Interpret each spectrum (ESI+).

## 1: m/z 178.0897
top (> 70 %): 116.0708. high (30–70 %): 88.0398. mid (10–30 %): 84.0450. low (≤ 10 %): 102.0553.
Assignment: Main product ions: 116.0708 C5H10NO2+, 88.0398 C3H6NO2+. Ion formula C7H16NO2S+; adduct and structure open. Estimated probability 0.99. Elutes at 0.5 min.
Possible structures for C7H16NO2S [M]+ (probability): (3-amino-4-methoxy-4-oxobutyl)-dimethylsulfanium, COC(=O)C(N)CC[S+](C)C: 31%; something else: 69%

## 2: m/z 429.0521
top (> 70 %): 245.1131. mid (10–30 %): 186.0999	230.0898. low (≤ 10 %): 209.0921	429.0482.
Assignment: No confident match or formula. Elutes at 0.7 min.

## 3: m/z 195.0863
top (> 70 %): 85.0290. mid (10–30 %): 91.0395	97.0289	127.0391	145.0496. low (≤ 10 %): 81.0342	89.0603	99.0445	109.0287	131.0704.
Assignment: Peaks explained: 127.0391 C6H7O3+, 97.0289 C5H5O2+, 91.0395 C3H7O3+, 85.0290 C4H5O2+. C7H15O6+; most likely C7H14O6 as [M+H]+. No structure assigned. Class: Organooxygen compounds. Estimated probability 1.00. Elutes at 0.8 min.
Possible structures for C7H14O6 [M+H]+ (probability): Methyl beta-galactoside, COC1OC(CO)C(O)C(O)C1O: 43%; 2-(hydroxymethyl)-5-methoxyoxane-3,4,5-triol, COC1(O)COC(CO)C(O)C1O: 4%; something else: 53%

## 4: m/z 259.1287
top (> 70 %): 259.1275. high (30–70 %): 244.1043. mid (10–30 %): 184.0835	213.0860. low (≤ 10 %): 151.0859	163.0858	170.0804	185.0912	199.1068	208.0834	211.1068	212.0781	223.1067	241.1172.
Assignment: Unassigned. Elutes at 0.8 min.

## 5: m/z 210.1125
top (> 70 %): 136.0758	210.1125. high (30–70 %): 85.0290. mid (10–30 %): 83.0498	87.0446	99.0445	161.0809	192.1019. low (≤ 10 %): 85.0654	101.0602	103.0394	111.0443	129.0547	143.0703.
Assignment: Peaks explained: 136.0758 C8H10NO+, 85.0290 C4H5O2+. Ion formula C11H16NO3+; adduct and structure open. Estimated probability 1.00. Elutes at 1.0 min.

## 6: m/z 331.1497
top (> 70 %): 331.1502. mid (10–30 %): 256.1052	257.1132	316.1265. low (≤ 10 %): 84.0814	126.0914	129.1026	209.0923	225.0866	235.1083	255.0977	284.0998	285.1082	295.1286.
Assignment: Fragment formulas: 285.1082 C12H17N2O6+, 257.1132 C11H17N2O5+. C14H23N2O7+; most likely C14H22N2O7 as [M+H]+. No structure assigned. Estimated probability 0.97. Elutes at 1.1 min.

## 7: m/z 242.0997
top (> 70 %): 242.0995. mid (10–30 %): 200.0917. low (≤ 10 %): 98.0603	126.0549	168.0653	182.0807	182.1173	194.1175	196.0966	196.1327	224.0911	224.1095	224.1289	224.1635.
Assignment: C9H17NNaO5+; most likely C9H17NO5 as [M+Na]+. No structure assigned. Class: Organooxygen compounds. This ion alone may not settle the call. Estimated probability 0.93. Elutes at 1.7 min.

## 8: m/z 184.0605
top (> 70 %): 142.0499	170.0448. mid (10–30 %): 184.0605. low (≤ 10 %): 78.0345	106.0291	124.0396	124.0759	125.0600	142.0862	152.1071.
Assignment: Main product ions: 170.0448 C7H8NO4+, 142.0499 C6H8NO3+. Ion formula C8H10NO4+; adduct and structure open. Estimated probability 1.00. Elutes at 2.0 min.

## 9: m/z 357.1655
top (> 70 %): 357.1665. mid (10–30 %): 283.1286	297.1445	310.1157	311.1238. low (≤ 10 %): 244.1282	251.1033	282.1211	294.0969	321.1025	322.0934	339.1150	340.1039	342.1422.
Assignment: Fragment formulas: 311.1238 C14H19N2O6+, 283.1286 C13H19N2O5+. Best ion formula, uncertain: C16H25N2O7+. Estimated probability 0.55. Elutes at 2.0 min.

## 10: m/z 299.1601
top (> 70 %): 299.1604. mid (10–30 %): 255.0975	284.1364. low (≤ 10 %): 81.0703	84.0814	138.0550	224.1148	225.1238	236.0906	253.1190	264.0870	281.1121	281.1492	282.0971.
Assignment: Main product ions: 255.0975 C11H15N2O5+, 253.1190 C12H17N2O4+, 225.1238 C11H17N2O3+. C14H23N2O5+; most likely C14H22N2O5 as [M+H]+. No structure assigned. Estimated probability 0.83. Elutes at 2.1 min.

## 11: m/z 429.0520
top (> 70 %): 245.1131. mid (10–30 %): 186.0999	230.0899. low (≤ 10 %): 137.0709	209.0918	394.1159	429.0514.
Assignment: Unknown. Elutes at 2.2 min.

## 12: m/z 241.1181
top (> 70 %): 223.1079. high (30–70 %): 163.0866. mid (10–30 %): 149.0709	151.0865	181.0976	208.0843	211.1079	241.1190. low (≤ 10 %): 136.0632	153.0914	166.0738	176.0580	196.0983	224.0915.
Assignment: Main product ions: 223.1079 C11H15N2O3+, 211.1079 C10H15N2O3+, 181.0976 C9H13N2O2+, 163.0866 C9H11N2O+, 151.0865 C8H11N2O+, 149.0709 C8H9N2O+. C11H17N2O4+; most likely C11H16N2O4 as [M+H]+. No structure assigned. Class: Benzene and substituted derivatives. Estimated probability 0.97. Elutes at 2.2 min.

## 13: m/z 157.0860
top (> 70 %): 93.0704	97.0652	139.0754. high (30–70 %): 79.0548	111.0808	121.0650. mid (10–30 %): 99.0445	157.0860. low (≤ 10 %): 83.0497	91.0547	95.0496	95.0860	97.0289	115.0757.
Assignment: Peaks explained: 97.0652 C6H9O+, 93.0704 C7H9+. Ion formula C8H13O3+; adduct and structure open. Estimated probability 1.00. Elutes at 2.8 min.

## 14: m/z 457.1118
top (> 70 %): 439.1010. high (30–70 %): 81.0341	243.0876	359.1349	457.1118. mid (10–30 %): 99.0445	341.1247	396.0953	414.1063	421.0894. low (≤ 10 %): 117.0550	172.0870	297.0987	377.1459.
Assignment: Fragments: 439.1010 C17H20N4O8P+, 359.1349 C17H19N4O5+. Formula C17H21N4O9P, ion [M+H]+. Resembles flavin mononucleotide (Cc1cc2nc3c(=O)[nH]c(=O)nc-3n(CC(O)C(O)C(O)COP(=O)(O)O)c2cc1C) but not peak for peak; possibly an isomer. Elutes at 3.2 min.

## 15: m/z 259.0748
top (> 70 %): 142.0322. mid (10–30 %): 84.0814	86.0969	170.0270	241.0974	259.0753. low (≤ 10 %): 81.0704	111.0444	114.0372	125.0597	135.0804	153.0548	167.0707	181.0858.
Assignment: Fragments: 170.0270 C7H8NO2S+, 142.0322 C6H8NOS+, 86.0969 C5H12N+, 84.0814 C5H10N+. C10H15N2O4S+; most likely C10H14N2O4S as [M+H]+. No structure assigned. Estimated probability 0.93. Elutes at 3.5 min.

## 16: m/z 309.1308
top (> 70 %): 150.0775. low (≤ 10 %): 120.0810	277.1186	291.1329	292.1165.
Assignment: Assigned ions: 150.0775 C6H8N5+, 120.0810 C8H10N+. C12H17N6O4+; most likely C12H16N6O4 as [M+H]+. No structure assigned. Class: Purine nucleosides. Estimated probability 0.97. Elutes at 3.8 min.
Possible structures for C12H16N6O4 [M+H]+ (probability): CNC(=O)C1OC(n2cnc3c(NC)ncnc32)C(O)C1O: 27%; something else: 73%

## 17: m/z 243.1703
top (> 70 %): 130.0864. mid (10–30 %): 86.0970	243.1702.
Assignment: Main product ions: 130.0864 C6H12NO2+, 86.0970 C5H12N+. C12H23N2O3+; most likely C12H22N2O3 as [M+H]+. No structure assigned. Class: Carboxylic acids and derivatives. Estimated probability 0.94. Elutes at 3.8 min.

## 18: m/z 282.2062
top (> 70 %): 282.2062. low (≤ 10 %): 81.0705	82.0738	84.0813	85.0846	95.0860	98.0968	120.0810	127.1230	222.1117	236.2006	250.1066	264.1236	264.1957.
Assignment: Fragment formulas: 236.2006 C15H26NO+, 84.0813 C5H10N+, 81.0705 C6H9+. Ion formula C16H28NO3+; adduct and structure open. Estimated probability 0.99. Elutes at 3.9 min.

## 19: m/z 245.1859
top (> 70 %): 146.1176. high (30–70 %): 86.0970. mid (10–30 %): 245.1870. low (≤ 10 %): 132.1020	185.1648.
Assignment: C12H25N2O3+; most likely C12H24N2O3 as [M+H]+. No structure assigned. Class: Carboxylic acids and derivatives. Estimated probability 0.99. Elutes at 4.2 min.
Possible structures for C12H24N2O3 [M+H]+ (probability): COC(=O)C(CC(C)C)NC(=O)C(N)C(C)C: 12%; something else: 88%

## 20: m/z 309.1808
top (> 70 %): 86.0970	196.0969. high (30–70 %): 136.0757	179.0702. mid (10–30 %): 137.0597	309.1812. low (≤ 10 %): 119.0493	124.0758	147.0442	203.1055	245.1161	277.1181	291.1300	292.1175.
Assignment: Fragments: 196.0969 C10H14NO3+, 179.0702 C10H11O3+, 137.0597 C8H9O2+, 136.0757 C8H10NO+, 119.0493 C8H7O+, 86.0970 C5H12N+. Level 3: related to the [M+H]+ ion of Ile-Tyr, CCC(C)C(N)C(=O)NC(Cc1ccc(O)cc1)C(=O)O, with +CH2 (+14.0157 Da). That gives C16H24N2O4 ([M+H]+). The link is tentative. Elutes at 4.2 min.

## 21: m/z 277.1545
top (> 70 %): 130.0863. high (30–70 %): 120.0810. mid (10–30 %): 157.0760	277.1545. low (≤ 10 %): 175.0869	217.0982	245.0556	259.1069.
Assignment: C15H21N2O3+; most likely C15H20N2O3 as [M+H]+. No structure assigned. Class: Carboxylic acids and derivatives. Estimated probability 0.85. Elutes at 4.4 min.

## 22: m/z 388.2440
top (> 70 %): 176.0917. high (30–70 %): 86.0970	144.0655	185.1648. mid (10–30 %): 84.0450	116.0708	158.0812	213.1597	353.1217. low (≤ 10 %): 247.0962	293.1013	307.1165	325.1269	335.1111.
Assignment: Fragment formulas: 185.1648 C10H21N2O+, 176.0917 C7H14NO4+, 144.0655 C6H10NO3+, 86.0970 C5H12N+. C18H34N3O6+; most likely C18H33N3O6 as [M+H]+. No structure assigned. Estimated probability 0.99. Elutes at 4.5 min.

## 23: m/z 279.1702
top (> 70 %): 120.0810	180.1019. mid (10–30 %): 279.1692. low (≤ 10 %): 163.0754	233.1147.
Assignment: Peaks explained: 180.1019 C10H14NO2+, 163.0754 C10H11O2+, 120.0810 C8H10N+. C15H23N2O3+; most likely C15H22N2O3 as [M+H]+. No structure assigned. Class: Carboxylic acids and derivatives. Estimated probability 0.95. Elutes at 4.7 min.

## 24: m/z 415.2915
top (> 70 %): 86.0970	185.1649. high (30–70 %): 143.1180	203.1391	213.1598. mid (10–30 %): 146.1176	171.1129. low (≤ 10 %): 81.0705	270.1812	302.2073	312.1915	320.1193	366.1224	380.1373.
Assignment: Assigned ions: 213.1598 C11H21N2O2+, 203.1391 C9H19N2O3+, 185.1649 C10H21N2O+, 146.1176 C7H16NO2+, 143.1180 C7H15N2O+, 86.0970 C5H12N+. C20H39N4O5+; most likely C20H38N4O5 as [M+H]+. No structure assigned. Estimated probability 0.98. Elutes at 5.4 min.

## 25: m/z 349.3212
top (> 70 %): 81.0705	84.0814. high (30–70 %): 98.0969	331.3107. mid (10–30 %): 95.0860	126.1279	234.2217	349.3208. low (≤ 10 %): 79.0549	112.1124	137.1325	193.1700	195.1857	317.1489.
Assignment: Fragment formulas: 331.3107 C22H39N2+, 84.0814 C5H10N+, 81.0705 C6H9+. C22H41N2O+; most likely C22H40N2O as [M+H]+. No structure assigned. Estimated probability 0.75. Elutes at 5.4 min.

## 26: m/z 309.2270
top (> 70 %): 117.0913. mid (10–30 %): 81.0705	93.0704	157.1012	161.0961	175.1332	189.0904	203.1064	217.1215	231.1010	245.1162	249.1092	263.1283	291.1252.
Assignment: Peaks explained: 175.1332 C9H19O3+, 161.0961 C11H13O+, 157.1012 C12H13+, 117.0913 C6H13O2+, 93.0704 C7H9+, 81.0705 C6H9+. C15H33O6+; most likely C15H32O6 as [M+H]+. No structure assigned. Estimated probability 0.94. Elutes at 5.4 min.

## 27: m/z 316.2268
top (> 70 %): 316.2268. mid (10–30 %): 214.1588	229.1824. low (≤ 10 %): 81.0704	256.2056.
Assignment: Ion formula C20H30NO2+; adduct and structure open. Estimated probability 0.99. Elutes at 6.4 min.

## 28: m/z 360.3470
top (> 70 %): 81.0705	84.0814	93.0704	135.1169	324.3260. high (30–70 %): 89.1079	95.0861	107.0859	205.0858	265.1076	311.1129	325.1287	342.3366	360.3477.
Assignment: Fragments: 324.3260 C21H42NO+, 135.1169 C10H15+, 93.0704 C7H9+, 81.0705 C6H9+. Ion formula C21H46NO3+; adduct and structure open. Estimated probability 0.97. Elutes at 6.4 min.
Possible structures for C21H42O3 [M+NH4]+ (probability): Propylene glycol monostearate, CCCCCCCCCCCCCCCCCC(=O)OCC(C)O: 10%; 4-ethenyl-1-methoxy-3,3-bis(2-methoxyethyl)dodecane, C=CC(CCCCCCCC)C(CCOC)(CCOC)CCOC: 3%; something else: 87%

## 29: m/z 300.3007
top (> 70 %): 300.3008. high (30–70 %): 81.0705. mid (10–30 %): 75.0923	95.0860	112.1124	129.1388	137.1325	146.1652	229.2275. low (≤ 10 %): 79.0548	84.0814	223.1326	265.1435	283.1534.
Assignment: Peaks explained: 229.2275 C13H29N2O+, 81.0705 C6H9+, 75.0923 C3H11N2+. C17H38N3O+; most likely C17H37N3O as [M+H]+. No structure assigned. Estimated probability 0.77. Elutes at 6.8 min.

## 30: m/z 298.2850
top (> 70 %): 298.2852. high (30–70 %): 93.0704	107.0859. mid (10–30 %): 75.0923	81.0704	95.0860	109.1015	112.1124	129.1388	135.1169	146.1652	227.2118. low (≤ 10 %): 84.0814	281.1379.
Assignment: Fragment formulas: 146.1652 C7H20N3+, 129.1388 C7H17N2+, 112.1124 C7H14N+, 107.0859 C8H11+, 93.0704 C7H9+, 75.0923 C3H11N2+. The ion is best explained as C17H36N3O+. Elutes at 6.8 min.

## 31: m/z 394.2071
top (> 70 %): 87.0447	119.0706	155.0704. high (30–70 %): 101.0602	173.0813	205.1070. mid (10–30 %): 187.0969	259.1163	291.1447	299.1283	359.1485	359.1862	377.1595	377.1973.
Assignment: Fragments: 155.0704 C8H11O3+, 119.0706 C5H11O3+, 101.0602 C5H9O2+, 87.0447 C4H7O2+. C17H32NO9+; most likely C17H28O9 as [M+NH4]+. No structure assigned. Class: Carboxylic acids and derivatives. Estimated probability 0.97. Elutes at 7.5 min.

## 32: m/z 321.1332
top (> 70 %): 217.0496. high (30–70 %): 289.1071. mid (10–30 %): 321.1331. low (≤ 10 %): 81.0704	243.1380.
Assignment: Peaks explained: 289.1071 C16H17O5+, 217.0496 C12H9O4+. C17H21O6+; most likely C17H20O6 as [M+H]+. No structure assigned. Estimated probability 0.94. Elutes at 7.6 min.

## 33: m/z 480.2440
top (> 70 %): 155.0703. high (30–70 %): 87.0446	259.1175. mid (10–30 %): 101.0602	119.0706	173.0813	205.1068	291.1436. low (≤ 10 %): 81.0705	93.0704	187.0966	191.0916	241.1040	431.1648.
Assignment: Main product ions: 259.1175 C12H19O6+, 155.0703 C8H11O3+, 87.0446 C4H7O2+. C21H38NO11+; most likely C21H34O11 as [M+NH4]+. No structure assigned. Estimated probability 0.95. Elutes at 8.5 min.
Possible structures for C21H34O11 [M+NH4]+ (probability): COC(=O)CC(C)OC(=O)CC(C)OC(=O)CC(C)OC(=O)CC(C)OC(=O)CC(C)O (in silico): 18%; something else: 82%

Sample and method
Source given for the study: environmental samples
MS platform: Q Exactive
Preparation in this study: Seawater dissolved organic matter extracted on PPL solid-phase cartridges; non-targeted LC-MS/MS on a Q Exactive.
Extract: PPL solid-phase extraction
Material: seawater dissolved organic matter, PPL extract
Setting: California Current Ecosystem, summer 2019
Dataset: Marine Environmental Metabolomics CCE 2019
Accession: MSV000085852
